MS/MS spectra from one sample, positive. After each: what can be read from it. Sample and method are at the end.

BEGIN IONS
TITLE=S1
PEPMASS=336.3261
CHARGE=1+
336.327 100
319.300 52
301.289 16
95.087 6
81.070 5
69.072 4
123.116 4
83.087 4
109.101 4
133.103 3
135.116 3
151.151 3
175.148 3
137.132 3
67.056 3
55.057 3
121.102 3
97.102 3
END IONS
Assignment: Ion formula C22H42NO+; adduct and structure open. RT = 235 s.
Assigned peaks: 336.327 C22H42NO+ precursor; 319.300 C22H39O+; 301.289 C22H37+; 175.148 C13H19+; 137.132 C10H17+; 135.116 C10H15+; 123.116 C9H15+; 109.101 C8H13+; 81.070 C6H9+

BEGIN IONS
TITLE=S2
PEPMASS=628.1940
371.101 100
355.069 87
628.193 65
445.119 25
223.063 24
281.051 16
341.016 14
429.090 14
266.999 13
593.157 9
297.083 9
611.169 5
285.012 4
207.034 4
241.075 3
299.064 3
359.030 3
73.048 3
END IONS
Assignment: No confident match or formula. RT = 240 s

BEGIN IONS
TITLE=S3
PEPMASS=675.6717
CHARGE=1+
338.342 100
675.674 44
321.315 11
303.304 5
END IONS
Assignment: Ion formula C44H87N2O2+; adduct and structure open. Likely class: Fatty Acyls. RT = 272 s.
Assigned peaks: 675.674 C44H87N2O2+ precursor; 338.342 C22H44NO+; 321.315 C22H41O+; 303.304 C22H39+

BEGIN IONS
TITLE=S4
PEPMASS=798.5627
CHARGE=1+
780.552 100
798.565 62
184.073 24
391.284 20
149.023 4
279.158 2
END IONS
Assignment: Likely formula C44H80NO9P ([M+H]+, ion C44H81NO9P+). RT = 275 s.
Assigned peaks: 798.565 C44H81NO9P+ precursor; 780.552 C44H79NO8P+; 391.284 C24H39O4+; 184.073 C5H15NO4P+

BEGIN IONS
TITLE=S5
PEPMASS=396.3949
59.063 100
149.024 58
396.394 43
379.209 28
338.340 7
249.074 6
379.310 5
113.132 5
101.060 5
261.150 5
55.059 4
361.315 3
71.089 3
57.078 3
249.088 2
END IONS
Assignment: Unknown. RT = 277 s

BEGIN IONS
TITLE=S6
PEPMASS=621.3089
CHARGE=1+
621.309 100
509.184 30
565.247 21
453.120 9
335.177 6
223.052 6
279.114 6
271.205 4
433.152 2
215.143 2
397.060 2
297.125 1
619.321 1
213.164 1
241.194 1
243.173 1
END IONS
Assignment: Likely formula C33H50O7P2 ([M+H]+, ion C33H51O7P2+). RT = 291 s.
Chance of each structure for C33H50O7P2 [M+H]+: 0.30 CC(C)(C)c1ccc(OP2OCC3(CO2)COP(=O)(Oc2ccc(C(C)(C)C)cc2C(C)(C)C)OC3)c(C(C)(C)C)c1; 0.04 CC(C)(C)c1ccc(OP2(=O)OCC3(CO2)COP(=O)(c2ccc(C(C)(C)C)cc2C(C)(C)C)OC3)c(C(C)(C)C)c1 (in silico); 0.66 not listed
Assigned peaks: 621.309 C33H51O7P2+ precursor; 565.247 C29H43O7P2+; 509.184 C25H35O7P2+; 453.120 C21H27O7P2+; 433.152 C19H31O7P2+; 397.060 C17H19O7P2+; 279.114 C15H20O3P+; 271.205 C19H27O+; 223.052 C11H12O3P+; 215.143 C15H19O+

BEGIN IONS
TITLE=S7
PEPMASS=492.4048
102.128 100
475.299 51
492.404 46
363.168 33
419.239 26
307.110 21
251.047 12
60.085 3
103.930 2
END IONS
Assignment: Unknown. RT = 299 s

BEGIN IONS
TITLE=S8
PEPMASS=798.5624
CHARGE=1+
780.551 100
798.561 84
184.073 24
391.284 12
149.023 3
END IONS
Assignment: Likely formula C44H80NO9P ([M+H]+, ion C44H81NO9P+). RT = 299 s.
Assigned peaks: 798.561 C44H81NO9P+ precursor; 780.551 C44H79NO8P+; 391.284 C24H39O4+; 184.073 C5H15NO4P+

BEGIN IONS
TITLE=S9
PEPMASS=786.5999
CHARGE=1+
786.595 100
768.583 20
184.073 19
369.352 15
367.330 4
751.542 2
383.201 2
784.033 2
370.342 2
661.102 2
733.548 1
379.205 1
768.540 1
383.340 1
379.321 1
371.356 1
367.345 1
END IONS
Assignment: Fragments are those of a phosphatidylcholine. Mass fits PC 36:2, C44H84NO8P, as [M+H]+. RT = 318 s.
Assigned peaks: 786.595 C44H85NO8P+ precursor; 379.321 C24H43O3+; 369.352 C27H45+; 184.073 C5H15NO4P+

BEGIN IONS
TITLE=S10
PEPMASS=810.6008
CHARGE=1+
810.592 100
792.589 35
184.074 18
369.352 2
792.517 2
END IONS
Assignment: Level 3: PC 38:4 | C46H84NO8P | [M+H]+. RT = 329 s.
Assigned peaks: 810.592 C46H85NO8P+ precursor; 792.589 C46H83NO7P+; 369.352 C27H45+; 184.074 C5H15NO4P+

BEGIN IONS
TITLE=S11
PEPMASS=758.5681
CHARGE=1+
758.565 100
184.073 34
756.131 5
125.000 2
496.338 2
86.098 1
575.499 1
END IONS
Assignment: Fragments are those of a phosphatidylcholine. Mass fits PC 34:2, C42H80NO8P, as [M+H]+. Only the total of carbons and double bonds is known. RT = 376 s.
Assigned peaks: 758.565 C42H81NO8P+ precursor; 496.338 C24H51NO7P+; 184.073 C5H15NO4P+; 125.000 C2H6O4P+

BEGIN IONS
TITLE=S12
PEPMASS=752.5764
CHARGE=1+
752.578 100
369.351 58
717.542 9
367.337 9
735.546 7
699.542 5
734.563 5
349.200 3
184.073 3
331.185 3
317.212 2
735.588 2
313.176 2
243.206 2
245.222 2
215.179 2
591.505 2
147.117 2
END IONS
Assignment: Likely formula C47H74O6 ([M+NH4]+, ion C47H78NO6+). Likely class: Steroids and steroid derivatives. RT = 397 s.
Assigned peaks: 752.578 C47H78NO6+ precursor; 717.542 C47H73O5+; 369.351 C27H45+; 367.337 C27H43+; 349.200 C20H29O5+; 317.212 C20H29O3+

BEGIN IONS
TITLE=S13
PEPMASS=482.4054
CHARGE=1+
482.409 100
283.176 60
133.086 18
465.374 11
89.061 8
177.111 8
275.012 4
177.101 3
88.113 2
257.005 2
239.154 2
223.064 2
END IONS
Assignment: Likely formula C25H52O7 ([M+NH4]+, ion C25H56NO7+). Likely class: Organooxygen compounds. RT = 399 s.
Chance of each structure for C25H52O7 [M+NH4]+: 0.22 CCCCCCCCCCCCCOCCOCCOCCOCCOCCOCCO; 0.10 CCCCCCCCCCCC(C)OCCOCCOCCOCCOCCOCCO (in silico); 0.68 not listed
Assigned peaks: 482.409 C25H56NO7+ precursor; 283.176 C12H27O7+

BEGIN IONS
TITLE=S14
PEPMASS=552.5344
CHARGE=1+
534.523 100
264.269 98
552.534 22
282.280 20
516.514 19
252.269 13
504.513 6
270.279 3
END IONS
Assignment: Cer 18:1;O2/17:0, C35H69NO3, [M+H]+; ceramide by its class-specific fragments. RT = 428 s.
Assigned peaks: 552.534 C35H70NO3+ precursor; 534.523 C35H68NO2+; 516.514 C35H66NO+; 504.513 C34H66NO+; 282.280 C18H36NO+; 264.269 C18H34N+; 252.269 C17H34N+

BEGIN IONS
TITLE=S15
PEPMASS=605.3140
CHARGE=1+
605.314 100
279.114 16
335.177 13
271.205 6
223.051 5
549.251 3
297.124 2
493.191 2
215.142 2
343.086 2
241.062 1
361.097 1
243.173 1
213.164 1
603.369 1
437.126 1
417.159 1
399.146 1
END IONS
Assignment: [M+H]+ of C33H50O6P2. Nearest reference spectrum Bis (2,4-di-tert-butylphenyl) pentaerythritol diphosphite, CC(C)(C)c1ccc(OP2OCC3(CO2)COP(Oc2ccc(C(C)(C)C)cc2C(C)(C)C)OC3)c(C(C)(C)C)c1; the fit is partial, so an isomer is as likely. RT = 438 s.
Assigned peaks: 605.314 C33H51O6P2+ precursor; 279.114 C15H20O3P+; 271.205 C19H27O+; 243.173 C17H23O+; 223.051 C11H12O3P+; 215.142 C15H19O+; 213.164 C16H21+

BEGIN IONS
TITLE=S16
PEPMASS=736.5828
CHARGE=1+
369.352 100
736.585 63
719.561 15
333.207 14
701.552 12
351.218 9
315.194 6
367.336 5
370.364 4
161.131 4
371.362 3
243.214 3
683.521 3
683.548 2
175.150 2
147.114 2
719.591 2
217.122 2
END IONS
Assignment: Likely formula C47H74O5 ([M+NH4]+, ion C47H78NO5+). RT = 444 s.
Assigned peaks: 736.585 C47H78NO5+ precursor; 719.561 C47H75O5+; 701.552 C47H73O4+; 369.352 C27H45+; 367.336 C27H43+; 351.218 C20H31O5+; 333.207 C20H29O4+

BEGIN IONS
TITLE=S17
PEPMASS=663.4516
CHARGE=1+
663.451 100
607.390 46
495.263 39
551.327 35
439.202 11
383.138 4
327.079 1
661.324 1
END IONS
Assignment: Level 2: Tris(2,4-di-tert-butylphenyl)phosphate | C42H63O4P | [M+H]+ | c1(OP(=O)(Oc2ccc(C(C)(C)C)cc2C(C)(C)C)Oc2ccc(C(C)(C)C)cc2C(C)(C)C)ccc(C(C)(C)C)cc1C(C)(C)C. RT = 459 s.
Assigned peaks: 663.451 C42H64O4P+ precursor; 607.390 C38H56O4P+; 551.327 C34H48O4P+; 495.263 C30H40O4P+; 439.202 C26H32O4P+

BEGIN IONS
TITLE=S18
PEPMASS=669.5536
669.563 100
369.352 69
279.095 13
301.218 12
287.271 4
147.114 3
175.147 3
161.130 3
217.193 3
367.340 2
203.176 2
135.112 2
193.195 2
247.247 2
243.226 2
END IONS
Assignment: Unassigned. RT = 465 s

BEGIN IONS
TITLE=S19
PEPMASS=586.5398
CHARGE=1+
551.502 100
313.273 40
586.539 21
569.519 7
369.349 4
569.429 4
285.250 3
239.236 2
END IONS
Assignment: Head-group and chain ions give diacylglycerol: DG 16:0_16:0, C35H68O5, [M+NH4]+. Branching and the place of the chain on the backbone are not determined. RT = 477 s.
Assigned peaks: 586.539 C35H72NO5+ precursor; 551.502 C35H67O4+; 313.273 C19H37O3+

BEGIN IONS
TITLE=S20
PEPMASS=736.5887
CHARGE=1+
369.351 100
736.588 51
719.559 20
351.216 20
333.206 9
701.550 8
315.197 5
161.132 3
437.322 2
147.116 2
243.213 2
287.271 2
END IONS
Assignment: Likely formula C47H74O5 ([M+NH4]+, ion C47H78NO5+). Likely class: Steroids and steroid derivatives. RT = 480 s.
Assigned peaks: 736.588 C47H78NO5+ precursor; 719.559 C47H75O5+; 701.550 C47H73O4+; 369.351 C27H45+; 351.216 C20H31O5+; 333.206 C20H29O4+; 315.197 C20H27O3+

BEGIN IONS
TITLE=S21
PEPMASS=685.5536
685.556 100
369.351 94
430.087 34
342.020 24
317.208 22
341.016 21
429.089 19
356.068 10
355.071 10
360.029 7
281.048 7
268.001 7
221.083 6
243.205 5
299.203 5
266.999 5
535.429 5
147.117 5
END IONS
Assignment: Not annotated. RT = 488 s

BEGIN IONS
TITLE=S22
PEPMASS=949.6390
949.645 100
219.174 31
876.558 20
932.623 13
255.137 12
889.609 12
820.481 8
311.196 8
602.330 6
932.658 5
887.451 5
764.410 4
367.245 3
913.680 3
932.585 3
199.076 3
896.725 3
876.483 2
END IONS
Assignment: Unknown. RT = 488 s

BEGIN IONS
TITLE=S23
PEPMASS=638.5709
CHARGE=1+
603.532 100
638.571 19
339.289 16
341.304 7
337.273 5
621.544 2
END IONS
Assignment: Likely formula C39H72O5 ([M+NH4]+, ion C39H76NO5+). RT = 490 s.
Assigned peaks: 638.571 C39H76NO5+ precursor; 603.532 C39H71O4+; 341.304 C21H41O3+; 339.289 C21H39O3+; 337.273 C21H37O3+

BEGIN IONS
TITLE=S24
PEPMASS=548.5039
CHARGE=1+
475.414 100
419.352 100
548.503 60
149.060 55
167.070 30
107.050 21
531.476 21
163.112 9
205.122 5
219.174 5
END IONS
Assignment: Ion formula C35H66NO3+; adduct and structure open. RT = 493 s.
Assigned peaks: 548.503 C35H66NO3+ precursor; 531.476 C35H63O3+; 475.414 C31H55O3+; 419.352 C27H47O3+; 219.174 C15H23O+; 205.122 C13H17O2+; 167.070 C9H11O3+; 163.112 C11H15O+; 149.060 C9H9O2+; 107.050 C7H7O+

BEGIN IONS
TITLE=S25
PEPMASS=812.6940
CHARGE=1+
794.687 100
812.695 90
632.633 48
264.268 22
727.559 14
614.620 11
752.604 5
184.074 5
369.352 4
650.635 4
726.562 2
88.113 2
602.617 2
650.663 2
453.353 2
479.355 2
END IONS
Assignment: Likely formula C48H93NO8 ([M+H]+, ion C48H94NO8+). Likely class: Sphingolipids. RT = 507 s.
Assigned peaks: 812.695 C48H94NO8+ precursor; 794.687 C48H92NO7+; 632.633 C42H82NO2+; 614.620 C42H80NO+; 369.352 C27H45+; 264.268 C18H34N+

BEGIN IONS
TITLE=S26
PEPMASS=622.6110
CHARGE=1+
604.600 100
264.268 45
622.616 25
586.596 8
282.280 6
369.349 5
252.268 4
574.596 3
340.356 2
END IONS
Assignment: Fragments are those of a ceramide. Mass fits Cer 18:1;O2/22:0, C40H79NO3, as [M+H]+. Double-bond positions are not determined. RT = 510 s.
Assigned peaks: 622.616 C40H80NO3+ precursor; 604.600 C40H78NO2+; 586.596 C40H76NO+; 282.280 C18H36NO+; 264.268 C18H34N+; 252.268 C17H34N+

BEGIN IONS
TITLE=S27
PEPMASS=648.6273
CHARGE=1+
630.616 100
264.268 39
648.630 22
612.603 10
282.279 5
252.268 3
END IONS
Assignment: Level 3: Cer 18:1;O2/24:1 | C42H81NO3 | [M+H]+. RT = 511 s.
Assigned peaks: 648.630 C42H82NO3+ precursor; 630.616 C42H80NO2+; 282.279 C18H36NO+; 264.268 C18H34N+

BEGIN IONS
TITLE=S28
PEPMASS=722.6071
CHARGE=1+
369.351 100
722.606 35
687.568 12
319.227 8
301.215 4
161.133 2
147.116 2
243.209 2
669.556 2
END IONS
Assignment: [M+NH4]+ of CE 20:4;O2, C47H76O4. RT = 514 s.
Assigned peaks: 722.606 C47H80NO4+ precursor; 687.568 C47H75O3+; 369.351 C27H45+; 319.227 C20H31O3+; 301.215 C20H29O2+

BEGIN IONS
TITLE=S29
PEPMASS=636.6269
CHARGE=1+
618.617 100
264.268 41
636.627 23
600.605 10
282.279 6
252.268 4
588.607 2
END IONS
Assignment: Cer 18:1;O2/23:0, C41H81NO3, [M+H]+; ceramide by its class-specific fragments. Double-bond positions are not determined. RT = 523 s.
Assigned peaks: 636.627 C41H82NO3+ precursor; 618.617 C41H80NO2+; 600.605 C41H78NO+; 282.279 C18H36NO+; 264.268 C18H34N+

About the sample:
Species: Rattus norvegicus
Study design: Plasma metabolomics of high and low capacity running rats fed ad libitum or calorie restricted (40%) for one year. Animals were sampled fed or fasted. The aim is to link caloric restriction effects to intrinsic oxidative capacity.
Feeding state: Fast
Time: 52 weeks of diet
Method: reversed phase LC-QTOF
Treatment: caloric restriction 40%
Genotype: high capacity runner
Material: plasma
Study: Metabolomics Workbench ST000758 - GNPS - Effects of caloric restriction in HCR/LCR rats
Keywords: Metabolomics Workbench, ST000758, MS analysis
